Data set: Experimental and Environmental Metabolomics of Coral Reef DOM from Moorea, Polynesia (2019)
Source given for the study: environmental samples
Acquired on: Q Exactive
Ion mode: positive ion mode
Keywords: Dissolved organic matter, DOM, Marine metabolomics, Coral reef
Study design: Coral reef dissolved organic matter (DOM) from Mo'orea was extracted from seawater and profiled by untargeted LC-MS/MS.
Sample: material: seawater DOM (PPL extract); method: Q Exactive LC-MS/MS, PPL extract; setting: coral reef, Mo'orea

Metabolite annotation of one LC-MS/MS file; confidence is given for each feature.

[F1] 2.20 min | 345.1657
345.167|100.0% (C15H25N2O7+ (precursor)),
328.107|4.2%,
310.134|2.2%,
310.095|3.9%,
271.129|70.7% (C12H19N2O5+ (loss of C3H6O2)),
257.113|2.5%,
256.106|17.4% (C11H16N2O5+•),
238.095|5.9%,
225.124|3.7% (C11H17N2O3+),
212.116|10.1% (C10H16N2O3+•),
211.108|26.0% (C10H15N2O3+),
210.100|3.5%,
197.092|16.9% (C9H13N2O3+),
120.081|2.8%
Result: Ion C15H25N2O7+, likely [M+H]+ of C15H24N2O7; structure open. Class: Carboxylic acids and derivatives.

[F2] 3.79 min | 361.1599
186.076|8.0% (C8H12NO4+),
176.092|13.3% (C7H14NO4+),
168.066|14.5% (C8H10NO3+),
144.066|22.8% (C6H10NO3+),
138.055|100.0% (C7H8NO2+),
126.055|12.3% (C6H8NO2+),
116.071|8.4% (C5H10NO2+),
104.071|3.7%,
98.060|5.7% (C5H8NO+),
96.044|5.6% (C5H6NO+)
Result: Ion formula probably C15H25N2O8+.
Candidates, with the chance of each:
  0.09 COC(=O)C(C)NC(=O)C(C)OC1C(O)C2COC(O2)C1NC(C)=O as [M+H]+ (in silico)
  0.04 COC(=O)C(C)NC(=O)C(C)OC1C(O)C(CO)OC(O)C1NC(C)=O as [M+H-H2O]+ (in silico)
  0.87 other

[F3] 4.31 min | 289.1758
272.150|15.6% (C13H22NO5+ (loss of NH3)),
272.121|5.5%,
271.167|6.9%,
271.106|4.4%,
257.092|5.8%,
236.100|10.8%,
212.128|12.3% (C11H18NO3+ (loss of C2H7NO2)),
211.145|5.8% (C11H19N2O2+ (loss of C2H6O3)),
146.118|95.2% (C7H16NO2+),
144.066|13.9% (C6H10NO3+),
116.071|5.9% (C5H10NO2+),
98.060|5.1% (C5H8NO+),
86.097|100.0% (C5H12N+),
84.045|34.1% (C4H6NO+)
Result: Ion C13H25N2O5+, likely [M+H]+ of C13H24N2O5; structure open.
Candidates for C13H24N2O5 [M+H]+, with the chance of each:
  0.13 COC(=O)C(N)CCC(=O)NC(CC(C)C)C(=O)OC (in silico)
  0.87 other

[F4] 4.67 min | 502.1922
467.155|100.0% (C22H27O11+ (loss of H2O + NH3)),
449.136|94.3%,
435.127|43.1%,
431.123|40.4%,
421.151|72.7% (C21H25O9+ (loss of CH7NO3)),
417.110|38.3%,
407.134|54.6% (C20H23O9+ (loss of C2H9NO3)),
403.137|62.0%,
389.120|65.0%,
371.113|47.6% (C20H19O7+),
357.133|36.8% (C20H21O6+),
343.117|42.0% (C19H19O6+),
329.102|37.4%,
95.049|37.0% (C6H7O+)
Result: Ion C22H32NO12+, likely [M+NH4]+ of C22H28O12; structure open.
Candidates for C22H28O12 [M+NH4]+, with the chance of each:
  0.24 COC(=O)C12OCC34C(CC(C(C)=O)C(C)(CC(=O)O)C3C(O)C1O)OC(=O)C(OC(C)=O)C24
  0.76 other

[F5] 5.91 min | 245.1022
231.087|15.9% (C10H15O6+ (loss of CH2)),
213.076|16.0% (C10H13O5+ (loss of CH4O)),
185.081|30.9% (C9H13O4+ (loss of C2H4O2)),
169.086|5.9% (C9H13O3+ (loss of C2H4O3)),
167.070|100.0% (C9H11O3+ (loss of C2H6O3)),
153.055|15.1% (C8H9O3+ (loss of C3H8O3)),
139.075|4.7% (C8H11O2+),
135.044|25.3% (C8H7O2+),
109.065|6.3% (C7H9O+),
107.049|23.5% (C7H7O+),
83.049|6.0% (C5H7O+),
81.070|6.8% (C6H9+),
79.054|8.3% (C6H7+)
Result: Ion C11H17O6+, likely [M+H]+ of C11H16O6; structure open.
Candidates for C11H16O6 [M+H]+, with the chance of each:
  0.08 tensyuic acid A, C=C(C(=O)O)C(CCCC(=O)OC)C(=O)OC
  0.04 4,4-bis(methoxycarbonyl)cyclohexane-1-carboxylic acid, COC(=O)C1(C(=O)OC)CCC(C(=O)O)CC1
  0.88 other

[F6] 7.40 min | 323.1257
259.074|25.5%,
241.063|22.4%,
237.112|50.2% (C13H17O4+ (loss of C5H3Na)),
219.102|23.1% (C13H15O3+),
209.117|35.8% (C12H17O3+),
205.086|78.9% (C12H13O3+),
187.075|54.4% (C12H11O2+),
177.091|100.0% (C11H13O2+),
163.075|45.6% (C10H11O2+),
159.081|48.5% (C11H11O+),
153.055|62.2% (C8H9O3+),
135.080|28.4% (C9H11O+),
131.086|22.0% (C10H11+),
117.070|21.8% (C9H9+)
Result: Composition C18H20NaO4+; not identified further. Another ion of the same compound would help confirm this.

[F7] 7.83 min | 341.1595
277.107|43.1% (C15H17O5+ (loss of C2H8O2)),
249.112|22.1% (C14H17O4+ (loss of C3H8O3)),
245.081|43.5% (C14H13O4+ (loss of C3H12O3)),
235.096|38.8% (C13H15O4+),
231.102|36.6% (C14H15O3+),
217.086|69.7%,
207.102|37.8% (C12H15O3+),
203.106|23.1% (C13H15O2+),
203.070|49.9%,
199.075|35.8%,
189.091|78.0% (C12H13O2+),
175.075|100.0% (C11H11O2+),
171.080|52.5% (C12H11O+),
147.080|25.0% (C10H11O+)
Result: Composition C17H25O7+; not identified further.

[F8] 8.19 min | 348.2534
348.254|100.0% (C21H34NO3+ (precursor)),
331.154|1.7%,
295.227|13.5% (C18H31O3+ (loss of C3H3N)),
277.216|5.6% (C18H29O2+ (loss of C3H5NO)),
261.185|22.9% (C17H25O2+ (loss of C4H9NO)),
149.060|9.1% (C9H9O2+),
147.117|1.5% (C11H15+),
139.112|2.0% (C9H15O+),
121.101|2.6% (C9H13+),
113.096|1.5% (C7H13O+),
95.086|2.7% (C7H11+),
93.070|1.8% (C7H9+),
88.076|1.6% (C4H10NO+),
81.070|2.4% (C6H9+)
Result: Composition C21H34NO3+; not identified further.

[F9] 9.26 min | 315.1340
315.131|4.8% (C17H19N2O4+ (precursor)),
297.185|5.5%,
283.108|40.0% (C16H15N2O3+ (loss of CH4O)),
241.097|100.0% (C14H13N2O2+ (loss of C3H6O2)),
213.102|3.9%
Result: Ion C17H19N2O4+, likely [M+H]+ of C17H18N2O4; structure open.

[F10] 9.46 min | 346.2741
346.271|21.5% (C22H36NO2+ (precursor)),
233.190|100.0% (C16H25O+),
177.127|13.7% (C12H17O+),
163.112|4.5% (C11H15O+),
121.065|6.4% (C8H9O+),
114.128|75.0% (C7H16N+),
114.091|12.1% (C6H12NO+)
Result: Composition C22H36NO2+; not identified further.

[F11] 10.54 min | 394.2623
275.165|3.4%,
219.102|5.7%,
156.033|100.0% (C3H10NO4S+),
138.022|53.3% (C3H8NO3S+),
109.101|3.2% (C8H13+),
98.984|4.1%,
95.086|4.2% (C7H11+),
81.070|3.1% (C6H9+)
Result: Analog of Tau-C16:0 (CCCCCCCCCCCCCCCC(=O)NCCS(=O)(=O)O); mass difference +30.0106, +CH2O. So [M+H]+ of C19H39NO5S. The scaffold is a hypothesis.

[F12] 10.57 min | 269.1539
269.154|100.0% (C18H21O2+ (precursor)),
227.143|13.5% (C16H19O+ (loss of C2H2O)),
219.211|3.3%,
209.133|3.3% (C16H17+ (loss of C2H4O2)),
185.133|3.6% (C14H17+ (loss of C4H4O2)),
135.117|3.2% (C10H15+),
125.060|4.2% (C7H9O2+),
123.117|3.2% (C9H15+),
121.101|2.6% (C9H13+),
109.101|4.4% (C8H13+),
107.086|2.6% (C8H11+),
95.086|4.5% (C7H11+),
85.029|7.1% (C4H5O2+),
81.070|4.0% (C6H9+)
Result: Composition C18H21O2+; not identified further.

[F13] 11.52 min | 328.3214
328.325|100.0% (C20H42NO2+ (precursor)),
311.295|80.7% (C20H39O2+ (loss of NH3)),
310.310|27.2% (C20H40NO+ (loss of H2O)),
267.269|2.8% (C18H35O+ (loss of C2H7NO)),
123.117|5.5% (C9H15+),
111.117|3.7% (C8H15+),
109.101|9.5% (C8H13+),
97.101|9.8% (C7H13+),
95.086|20.3% (C7H11+),
85.101|15.6% (C6H13+),
83.086|7.5% (C6H11+),
81.070|14.0% (C6H9+)
Result: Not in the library, but it fragments like Heptadecanoyl Ethanolamide (CCCCCCCCCCCCCCCCC(=O)NCCO) offset by +14.0157 = +CH2. That gives C20H41NO2 ([M+H]+). Reads as one more CH2 (methylated form or homolog). The link is tentative.
